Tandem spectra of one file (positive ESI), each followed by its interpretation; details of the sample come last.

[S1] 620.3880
(465.355 100%) C28H49O5+
(237.220 13%) C16H29O+
(184.073 85%) C5H15NO4P+
(173.116 23%) C9H17O3+
(155.106 15%) C9H15O2+
(109.101 49%) C8H13+
(95.085 11%) C7H11+
(81.070 10%) C6H9+
(67.055 20%) C5H7+
(58.066 34%) C3H8N+
ID: Likely formula C31H58NO9P ([M+H]+, ion C31H59NO9P+). Class: Glycerophospholipids. Confidence 0.96. It comes off at 26.0 min.
Candidates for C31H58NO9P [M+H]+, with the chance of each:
CCCCCCC=CCCCCCCCC(=O)OCC(COP(=O)(O)OCCNC)OC(=O)CCCCCCCC=O (in silico), p=18%
something else, p=82%

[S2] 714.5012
(573.486 17%) C37H65O4+
(313.272 38%) C19H37O3+
(184.072 100%) C5H15NO4P+
(177.163 7%) C13H21+
(168.078 15%) C5H15NO3P+
(95.086 13%) C7H11+
(93.070 8%) C7H9+
(81.070 6%) C6H9+
(71.086 7%) C5H11+
(57.070 10%) C4H9+
ID: The ion is C39H73NO8P+. Confidence 0.99. It comes off at 26.0 min.

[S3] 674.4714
(533.454 51%) C34H61O4+
(184.073 100%) C5H15NO4P+
(135.116 8%) C10H15+
(121.101 9%) C9H13+
(109.101 10%) C8H13+
(97.101 7%) C7H13+
(95.086 12%) C7H11+
(83.086 9%) C6H11+
(81.070 10%) C6H9+
(69.070 9%) C5H9+
ID: The ion is C36H69NO8P+. Class: Glycerophospholipids. Confidence 0.98. It comes off at 26.0 min.

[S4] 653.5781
(397.340 8%) C23H45N2O3+
(380.314 9%) C23H42NO3+
(379.330 17%) C23H43N2O2+
(361.319 8%)
(116.070 7%) C5H10NO2+
(115.086 100%) C5H11N2O+
(70.065 30%) C4H8N+
ID: Likely formula C39H76N2O5 ([M+H]+, ion C39H77N2O5+). Class: Carboxylic acids and derivatives. Confidence 1.00. It comes off at 26.0 min.
Candidates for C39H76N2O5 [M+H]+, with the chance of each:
CCCCCCCCCCCCCCCC(=O)OC(CCCCCCCCCCCCCCC)CC(=O)NC(CCCN)C(=O)O, p=45%
something else, p=55%

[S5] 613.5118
(355.294 9%) C20H39N2O3+
(338.267 14%) C20H36NO3+
(337.283 22%) C20H37N2O2+
(319.273 9%) C20H35N2O+
(116.070 7%) C5H10NO2+
(115.086 100%) C5H11N2O+
(70.065 18%) C4H8N+
ID: Likely formula C35H68N2O6 ([M+H]+, ion C35H69N2O6+). Class: Carboxylic acids and derivatives. Confidence 0.99. It comes off at 26.1 min.
Candidates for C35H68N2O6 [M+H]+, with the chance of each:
CC(C)CCCCCCCCCC(O)CC(=O)OC(CCCCCCCCCC(C)C)CC(=O)NC(CCCN)C(=O)O (in silico), p=13%
something else, p=87%

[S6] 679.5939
(397.341 13%) C23H45N2O3+
(383.326 4%) C22H43N2O3+
(380.314 10%) C23H42NO3+
(379.330 17%) C23H43N2O2+
(361.319 9%) C23H41N2O+
(133.097 4%) C5H13N2O2+
(129.102 8%) C6H13N2O+
(116.070 8%) C5H10NO2+
(115.086 100%) C5H11N2O+
(70.065 33%) C4H8N+
ID: Likely formula C41H78N2O5 ([M+H]+, ion C41H79N2O5+). Class: Carboxylic acids and derivatives. Confidence 0.99. It comes off at 26.1 min.
Candidates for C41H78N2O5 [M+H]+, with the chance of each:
CCCCCCCCC=CCCCCCCCC(=O)OC(CCCCCCCCCCCCCCC)CC(=O)NC(CCCN)C(=O)O (in silico), p=13%
CCCCCCCCC=CCCCCCCCC(=O)OC(CCCCCCCCC)CCCCCCCC(=O)NC(CCCN)C(=O)O, p=6%
CCCCCCCCC=CCCCCCCCC(=O)OC(CCCCCC)CCCCCCCCCCC(=O)NC(CCCN)C(=O)O (in silico), p=3%
something else, p=78%

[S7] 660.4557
(519.439 37%) C33H59O4+
(184.072 100%) C5H15NO4P+
(144.065 11%) C6H10NO3+
(123.116 6%) C9H15+
(109.101 6%) C8H13+
(96.044 10%) C5H6NO+
(95.086 10%) C7H11+
(83.086 5%) C6H11+
(81.070 9%) C6H9+
(57.070 6%) C4H9+
ID: The ion is C35H67NO8P+. Confidence 1.00. It comes off at 26.1 min.

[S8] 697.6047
(554.526 4%)
(397.340 12%) C23H45N2O3+
(380.315 10%) C23H42NO3+
(379.330 24%) C23H43N2O2+
(361.319 9%) C23H41N2O+
(312.296 7%)
(311.292 8%) C20H39O2+
(116.070 9%) C5H10NO2+
(115.086 100%) C5H11N2O+
(70.065 22%) C4H8N+
ID: Likely formula C41H80N2O6 ([M+H]+, ion C41H81N2O6+). Class: Carboxylic acids and derivatives. Confidence 0.96. It comes off at 26.1 min.
Candidates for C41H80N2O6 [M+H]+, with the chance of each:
CCCCCCCCCCCCCCCC(O)CC(=O)OC(CCCCCCCCCCCCCCC)CC(=O)NC(CCCN)C(=O)O, p=33%
something else, p=67%

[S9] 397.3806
(397.381 100%) precursor
(243.210 36%) C18H27+
(231.210 23%) C17H27+
(149.132 24%) C11H17+
(137.132 34%) C10H17+
(135.116 31%) C10H15+
(123.116 30%) C9H15+
(109.101 27%) C8H13+
(95.086 37%) C7H11+
(81.070 31%) C6H9+
ID: The ion is C29H49+. Class: Steroids and steroid derivatives. Confidence 0.99. It comes off at 26.1 min.

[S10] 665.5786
(369.309 11%) C21H41N2O3+
(352.283 10%) C21H38NO3+
(351.299 20%) C21H39N2O2+
(333.288 9%) C21H37N2O+
(237.220 5%) C16H29O+
(133.097 4%) C5H13N2O2+
(116.070 8%) C5H10NO2+
(115.086 100%) C5H11N2O+
(70.065 31%) C4H8N+
ID: Likely formula C40H76N2O5 ([M+H]+, ion C40H77N2O5+). Class: Carboxylic acids and derivatives. Confidence 0.98. It comes off at 26.1 min.
Candidates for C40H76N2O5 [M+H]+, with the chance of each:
CCCCCCCCCCCCCC(CC(=O)NC(CCCN)C(=O)O)OC(=O)CCCCCCCCCC1CC1CCCCCC, p=47%
CCCCCCCCCC=CCCCCCCCC(=O)OC(CCCCCCCC)CCCCCCC(=O)NC(CCCN)C(=O)O, p=12%
CCCCCCC=CCCCCCCCC(=O)OC(CCCCCCCCCC)CCCCCCCC(=O)NC(CCCN)C(=O)O, p=3%
something else, p=38%

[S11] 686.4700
(545.454 100%) C35H61O4+
(184.073 69%) C5H15NO4P+
(135.116 18%) C10H15+
(121.101 19%) C9H13+
(109.101 20%) C8H13+
(95.086 30%) C7H11+
(83.086 18%) C6H11+
(81.070 29%) C6H9+
(69.070 15%) C5H9+
(67.055 17%) C5H7+
ID: The ion is C37H69NO8P+. Class: Glycerophospholipids. Confidence 0.97. It comes off at 26.1 min.

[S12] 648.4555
(507.439 100%) C32H59O4+
(184.073 74%) C5H15NO4P+
(123.116 13%) C9H15+
(109.101 20%) C8H13+
(97.101 15%) C7H13+
(95.086 20%) C7H11+
(83.086 14%) C6H11+
(81.070 16%) C6H9+
(71.086 14%) C5H11+
(57.070 15%) C4H9+
ID: The ion is C34H67NO8P+. Class: Glycerophospholipids. Confidence 1.00. It comes off at 26.1 min.

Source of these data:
Organism or sample type: Olleya marilimosa
Instrument: Q Exactive Plus
Preparation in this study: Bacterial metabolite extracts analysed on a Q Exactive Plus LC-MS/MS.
Setting: Wadden Sea isolate
Material: bacterial metabolite extract
Data set: microbeMASST submission MPI Bremen
Tags: Bacteria, Metabolite extract
Accession: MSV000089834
